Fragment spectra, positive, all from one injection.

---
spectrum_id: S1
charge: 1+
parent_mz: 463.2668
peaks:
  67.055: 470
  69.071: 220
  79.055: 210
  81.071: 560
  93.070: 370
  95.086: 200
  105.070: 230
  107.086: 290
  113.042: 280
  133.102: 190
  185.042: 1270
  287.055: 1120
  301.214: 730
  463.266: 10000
Likely formula C24H40O7 ([M+Na]+, ion C24H40NaO7+). CE 27.5.
Fragment ions: 67.055 C5H7+; 69.071 C5H9+; 79.055 C6H7+; 81.071 C6H9+; 93.070 C7H9+; 95.086 C7H11+; 105.070 C8H9+; 107.086 C8H11+; 133.102 C10H13+; 185.042 C6H10NaO5+; 301.214 C18H30NaO2+ (loss of C6H10O5); 463.266 precursor

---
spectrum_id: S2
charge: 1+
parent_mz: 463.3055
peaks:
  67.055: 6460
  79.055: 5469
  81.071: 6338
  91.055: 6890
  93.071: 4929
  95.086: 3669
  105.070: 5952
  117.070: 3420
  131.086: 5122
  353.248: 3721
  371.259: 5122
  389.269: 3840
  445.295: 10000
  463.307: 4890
Composition C27H43O6+; not identified further. CE 27.5.
Fragment ions: 67.055 C5H7+; 79.055 C6H7+; 81.071 C6H9+; 91.055 C7H7+; 93.071 C7H9+; 95.086 C7H11+; 105.070 C8H9+; 117.070 C9H9+; 131.086 C10H11+; 353.248 C24H33O2+ (loss of C3H10O4); 371.259 C24H35O3+ (loss of C3H8O3); 389.269 C24H37O4+ (loss of C3H6O2); 445.295 C27H41O5+ (loss of H2O); 463.307 precursor

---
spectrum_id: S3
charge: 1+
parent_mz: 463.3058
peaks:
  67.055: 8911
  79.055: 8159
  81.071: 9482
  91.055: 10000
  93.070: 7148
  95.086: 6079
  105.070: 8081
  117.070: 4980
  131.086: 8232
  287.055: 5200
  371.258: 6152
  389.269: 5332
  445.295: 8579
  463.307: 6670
Composition C27H43O6+; not identified further. CE 27.5.
Fragment ions: 67.055 C5H7+; 79.055 C6H7+; 81.071 C6H9+; 91.055 C7H7+; 93.070 C7H9+; 95.086 C7H11+; 105.070 C8H9+; 117.070 C9H9+; 131.086 C10H11+; 371.258 C24H35O3+ (loss of C3H8O3); 389.269 C24H37O4+ (loss of C3H6O2); 445.295 C27H41O5+ (loss of H2O); 463.307 precursor

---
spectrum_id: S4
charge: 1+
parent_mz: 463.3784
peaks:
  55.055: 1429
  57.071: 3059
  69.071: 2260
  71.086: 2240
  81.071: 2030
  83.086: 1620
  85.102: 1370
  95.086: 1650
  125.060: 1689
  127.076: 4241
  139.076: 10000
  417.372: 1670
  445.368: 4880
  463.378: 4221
Composition C29H51O4+; not identified further. CE 27.5.
Fragment ions: 55.055 C4H7+; 57.071 C4H9+; 69.071 C5H9+; 71.086 C5H11+; 81.071 C6H9+; 83.086 C6H11+; 85.102 C6H13+; 95.086 C7H11+; 125.060 C7H9O2+; 127.076 C7H11O2+; 139.076 C8H11O2+; 417.372 C28H49O2+ (loss of CH2O2); 445.368 C29H49O3+ (loss of H2O); 463.378 precursor

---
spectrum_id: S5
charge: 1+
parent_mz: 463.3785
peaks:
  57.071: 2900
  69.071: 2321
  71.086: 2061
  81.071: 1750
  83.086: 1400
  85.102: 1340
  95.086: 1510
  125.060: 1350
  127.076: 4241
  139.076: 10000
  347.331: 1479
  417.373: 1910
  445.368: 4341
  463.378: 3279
Composition C29H51O4+; not identified further. CE 27.5.
Fragment ions: 57.071 C4H9+; 69.071 C5H9+; 71.086 C5H11+; 81.071 C6H9+; 83.086 C6H11+; 85.102 C6H13+; 95.086 C7H11+; 125.060 C7H9O2+; 127.076 C7H11O2+; 139.076 C8H11O2+; 347.331 C24H43O+ (loss of C5H8O3); 417.373 C28H49O2+ (loss of CH2O2); 445.368 C29H49O3+ (loss of H2O); 463.378 precursor

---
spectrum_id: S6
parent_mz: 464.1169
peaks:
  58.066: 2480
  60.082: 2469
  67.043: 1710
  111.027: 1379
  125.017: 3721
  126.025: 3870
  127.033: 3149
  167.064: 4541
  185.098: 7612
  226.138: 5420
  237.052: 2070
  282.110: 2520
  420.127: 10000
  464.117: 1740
Not annotated. CE 27.5.

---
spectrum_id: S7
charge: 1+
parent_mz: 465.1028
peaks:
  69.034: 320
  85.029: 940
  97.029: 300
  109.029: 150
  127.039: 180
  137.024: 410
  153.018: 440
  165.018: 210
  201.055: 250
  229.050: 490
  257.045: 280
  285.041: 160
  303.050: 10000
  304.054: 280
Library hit: Hyperoside; C21H20O12; [M+H]+; c1c(-c2oc3cc(O)cc(O)c3c(=O)c2OC2OC(CO)C(O)C(O)C2O)ccc(O)c1O. The isomer Isoquercitroside (O=c1c(OC2OC(C(O)CO)C(O)C2O)c(-c2ccc(O)c(O)c2)oc2cc(O)cc(O)c12) fits about as well. CE 27.5.
Fragment ions: 69.034 C4H5O+; 85.029 C4H5O2+; 97.029 C5H5O2+; 109.029 C6H5O2+; 127.039 C6H7O3+; 137.024 C7H5O3+; 153.018 C7H5O4+; 165.018 C8H5O4+; 201.055 C12H9O3+; 229.050 C13H9O4+; 257.045 C14H9O5+; 285.041 C15H9O6+ (loss of C6H12O6); 303.050 C15H11O7+ (loss of C6H10O5)

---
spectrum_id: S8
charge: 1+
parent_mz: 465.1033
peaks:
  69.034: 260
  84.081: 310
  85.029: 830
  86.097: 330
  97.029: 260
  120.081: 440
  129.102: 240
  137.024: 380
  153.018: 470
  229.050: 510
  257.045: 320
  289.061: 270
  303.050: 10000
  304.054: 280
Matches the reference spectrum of Hyperoside. Formula C21H20O12, ion [M+H]+, structure O=c1c(OC2OC(CO)C(O)C(O)C2O)c(-c2ccc(O)c(O)c2)oc2cc(O)cc(O)c12. The isomer Isoquercitroside (O=c1c(OC2OC(C(O)CO)C(O)C2O)c(-c2ccc(O)c(O)c2)oc2cc(O)cc(O)c12) fits about as well. CE 27.5.
Fragment ions: 69.034 C4H5O+; 85.029 C4H5O2+; 97.029 C5H5O2+; 137.024 C7H5O3+; 153.018 C7H5O4+; 229.050 C13H9O4+; 257.045 C14H9O5+; 303.050 C15H11O7+ (loss of C6H10O5)

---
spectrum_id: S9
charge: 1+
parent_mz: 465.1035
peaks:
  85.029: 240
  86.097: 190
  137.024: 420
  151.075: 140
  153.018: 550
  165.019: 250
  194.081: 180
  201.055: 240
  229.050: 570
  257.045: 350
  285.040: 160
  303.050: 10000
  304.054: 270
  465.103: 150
Composition C21H21O12+; not identified further. CE 27.5.
Fragment ions: 137.024 C7H5O3+; 153.018 C7H5O4+; 229.050 C13H9O4+; 303.050 C15H11O7+ (loss of C6H10O5); 465.103 precursor

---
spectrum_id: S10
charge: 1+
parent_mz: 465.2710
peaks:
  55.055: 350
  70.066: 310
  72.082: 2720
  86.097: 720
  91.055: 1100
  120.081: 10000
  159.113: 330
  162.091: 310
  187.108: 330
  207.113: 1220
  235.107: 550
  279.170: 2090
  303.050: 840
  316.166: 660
Likely formula C23H36N4O6 ([M+H]+, ion C23H37N4O6+). CE 27.5.
Structure candidates for C23H36N4O6 [M+H]+, most likely first: CC(C)CC(NC(=O)C(Cc1ccccc1)NC(=O)C(CO)NC(=O)C(N)C(C)C)C(=O)O (in silico), p=0.11; CCC(C)C(NC(=O)C(Cc1ccccc1)NC(=O)C(CO)NC(=O)C(N)C(C)C)C(=O)O (in silico), p=0.05; other, p=0.84
Fragment ions: 72.082 C4H10N+; 86.097 C5H12N+; 91.055 C7H7+; 120.081 C8H10N+; 207.113 C11H15N2O2+; 235.107 C12H15N2O3+; 279.170 C15H23N2O3+ (loss of C8H14N2O3); 316.166 C17H22N3O3+ (loss of C6H15NO3)

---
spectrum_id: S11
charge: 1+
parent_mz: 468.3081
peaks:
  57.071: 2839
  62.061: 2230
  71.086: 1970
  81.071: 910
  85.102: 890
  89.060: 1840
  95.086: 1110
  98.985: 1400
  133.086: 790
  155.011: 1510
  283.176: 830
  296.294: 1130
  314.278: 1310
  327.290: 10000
Level 3: LPE 17:0 | C22H46NO7P | [M+H]+. CE 27.5.
Fragment ions: 57.071 C4H9+; 62.061 C2H8NO+; 71.086 C5H11+; 81.071 C6H9+; 85.102 C6H13+; 89.060 C4H9O2+; 95.086 C7H11+; 98.985 H4O4P+; 133.086 C6H13O3+; 155.011 C3H8O5P+; 296.294 C19H38NO+ (loss of C3H9O6P); 327.290 C20H39O3+ (loss of C2H8NO4P)

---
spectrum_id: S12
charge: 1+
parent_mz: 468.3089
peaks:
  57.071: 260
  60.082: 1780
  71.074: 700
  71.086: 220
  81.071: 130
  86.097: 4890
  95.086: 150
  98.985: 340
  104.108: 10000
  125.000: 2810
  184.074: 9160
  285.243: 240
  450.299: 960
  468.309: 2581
Lipid: LPC 14:0 (C22H46NO7P, [M+H]+). CE 27.5.
Fragment ions: 60.082 C3H10N+; 86.097 C5H12N+; 104.108 C5H14NO+; 125.000 C2H6O4P+; 184.074 C5H15NO4P+; 450.299 C22H45NO6P+ (loss of H2O); 468.309 precursor

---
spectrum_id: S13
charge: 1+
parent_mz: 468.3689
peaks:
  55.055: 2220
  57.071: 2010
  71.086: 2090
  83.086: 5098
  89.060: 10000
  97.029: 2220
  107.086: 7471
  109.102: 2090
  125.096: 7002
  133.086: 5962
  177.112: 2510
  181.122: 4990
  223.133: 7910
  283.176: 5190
Likely formula C27H46O5 ([M+NH4]+, ion C27H50NO5+). CE 27.5.
Fragment ions: 55.055 C4H7+; 57.071 C4H9+; 71.086 C5H11+; 83.086 C6H11+; 97.029 C5H5O2+; 107.086 C8H11+; 109.102 C8H13+; 125.096 C8H13O+; 181.122 C11H17O2+; 223.133 C13H19O3+

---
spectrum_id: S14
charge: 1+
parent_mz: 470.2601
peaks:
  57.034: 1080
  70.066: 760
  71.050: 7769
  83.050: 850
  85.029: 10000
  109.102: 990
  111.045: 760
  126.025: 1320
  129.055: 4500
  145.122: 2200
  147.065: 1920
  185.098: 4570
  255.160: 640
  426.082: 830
Likely formula C20H36O11 ([M+NH4]+, ion C20H40NO11+). Likely class: Fatty Acyls. CE 27.5.
Fragment ions: 57.034 C3H5O+; 71.050 C4H7O+; 83.050 C5H7O+; 85.029 C4H5O2+; 109.102 C8H13+; 111.045 C6H7O2+; 129.055 C6H9O3+; 145.122 C8H17O2+; 147.065 C6H11O4+; 255.160 C14H23O4+

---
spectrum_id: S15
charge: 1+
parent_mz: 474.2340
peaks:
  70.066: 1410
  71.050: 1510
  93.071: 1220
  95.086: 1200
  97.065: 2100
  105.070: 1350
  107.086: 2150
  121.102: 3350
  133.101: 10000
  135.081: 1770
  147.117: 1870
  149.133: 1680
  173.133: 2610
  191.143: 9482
Likely formula C22H32O10 ([M+NH4]+, ion C22H36NO10+). CE 27.5.
Fragment ions: 71.050 C4H7O+; 93.071 C7H9+; 95.086 C7H11+; 97.065 C6H9O+; 105.070 C8H9+; 107.086 C8H11+; 121.102 C9H13+; 133.101 C10H13+; 135.081 C9H11O+; 147.117 C11H15+; 149.133 C11H17+; 173.133 C13H17+; 191.143 C13H19O+

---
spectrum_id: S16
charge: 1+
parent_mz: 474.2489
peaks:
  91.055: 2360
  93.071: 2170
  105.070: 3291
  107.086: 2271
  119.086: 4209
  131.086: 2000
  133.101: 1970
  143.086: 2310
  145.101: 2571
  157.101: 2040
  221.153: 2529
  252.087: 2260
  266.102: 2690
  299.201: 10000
Composition C26H36NO7+; not identified further. CE 27.5.
Fragment ions: 91.055 C7H7+; 93.071 C7H9+; 105.070 C8H9+; 107.086 C8H11+; 119.086 C9H11+; 131.086 C10H11+; 133.101 C10H13+; 143.086 C11H11+; 145.101 C11H13+; 157.101 C12H13+; 221.153 C14H21O2+; 252.087 C12H14NO5+; 266.102 C13H16NO5+; 299.201 C20H27O2+ (loss of C6H9NO5)

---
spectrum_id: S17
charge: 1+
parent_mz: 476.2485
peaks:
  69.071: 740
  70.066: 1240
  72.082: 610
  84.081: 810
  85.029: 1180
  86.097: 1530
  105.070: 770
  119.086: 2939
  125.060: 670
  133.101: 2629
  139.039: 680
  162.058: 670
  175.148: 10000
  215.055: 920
Likely formula C22H34O10 ([M+NH4]+, ion C22H38NO10+). CE 27.5.
Fragment ions: 69.071 C5H9+; 85.029 C4H5O2+; 105.070 C8H9+; 119.086 C9H11+; 125.060 C7H9O2+; 133.101 C10H13+; 139.039 C7H7O3+; 175.148 C13H19+; 215.055 C9H11O6+

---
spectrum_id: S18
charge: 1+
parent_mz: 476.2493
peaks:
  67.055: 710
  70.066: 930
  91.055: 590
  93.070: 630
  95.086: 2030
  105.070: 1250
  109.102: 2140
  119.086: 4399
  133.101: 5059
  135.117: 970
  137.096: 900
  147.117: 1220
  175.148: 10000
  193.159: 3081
Likely formula C22H34O10 ([M+NH4]+, ion C22H38NO10+). CE 27.5.
Structure candidates for C22H34O10 [M+NH4]+, most likely first: CC1=CC(=O)CC(C)(C)C1CCC(C)OC1OC(COC(=O)CC(=O)O)C(O)C(O)C1O, p=0.26; other, p=0.74
Fragment ions: 67.055 C5H7+; 91.055 C7H7+; 93.070 C7H9+; 95.086 C7H11+; 105.070 C8H9+; 109.102 C8H13+; 119.086 C9H11+; 133.101 C10H13+; 135.117 C10H15+; 137.096 C9H13O+; 147.117 C11H15+; 175.148 C13H19+; 193.159 C13H21O+

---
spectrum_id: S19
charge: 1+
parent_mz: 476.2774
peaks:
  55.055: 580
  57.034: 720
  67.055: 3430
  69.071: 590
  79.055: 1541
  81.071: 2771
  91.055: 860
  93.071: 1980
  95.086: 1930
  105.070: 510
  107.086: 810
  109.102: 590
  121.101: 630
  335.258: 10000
Level 3: LPE 18:3 | C23H42NO7P | [M+H]+. CE 27.5.
Fragment ions: 55.055 C4H7+; 57.034 C3H5O+; 67.055 C5H7+; 69.071 C5H9+; 79.055 C6H7+; 81.071 C6H9+; 91.055 C7H7+; 93.071 C7H9+; 95.086 C7H11+; 105.070 C8H9+; 107.086 C8H11+; 109.102 C8H13+; 121.101 C9H13+; 335.258 C21H35O3+ (loss of C2H8NO4P)

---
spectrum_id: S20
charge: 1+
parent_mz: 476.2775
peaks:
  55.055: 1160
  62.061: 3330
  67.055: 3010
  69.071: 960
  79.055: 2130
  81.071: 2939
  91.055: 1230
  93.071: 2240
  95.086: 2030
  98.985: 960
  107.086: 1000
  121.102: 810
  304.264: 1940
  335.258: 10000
LPE 18:3, C23H42NO7P, [M+H]+; lysophosphatidylethanolamine by its class-specific fragments. CE 27.5.
Fragment ions: 55.055 C4H7+; 62.061 C2H8NO+; 67.055 C5H7+; 69.071 C5H9+; 79.055 C6H7+; 81.071 C6H9+; 91.055 C7H7+; 93.071 C7H9+; 95.086 C7H11+; 98.985 H4O4P+; 107.086 C8H11+; 121.102 C9H13+; 304.264 C20H34NO+ (loss of C3H9O6P); 335.258 C21H35O3+ (loss of C2H8NO4P)

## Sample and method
Source given for the study: Allium macrostemon
MS platform: Q Exactive
Dataset: Reference metabolome of Allium macrostemon, several tissues, redundant spectra removed
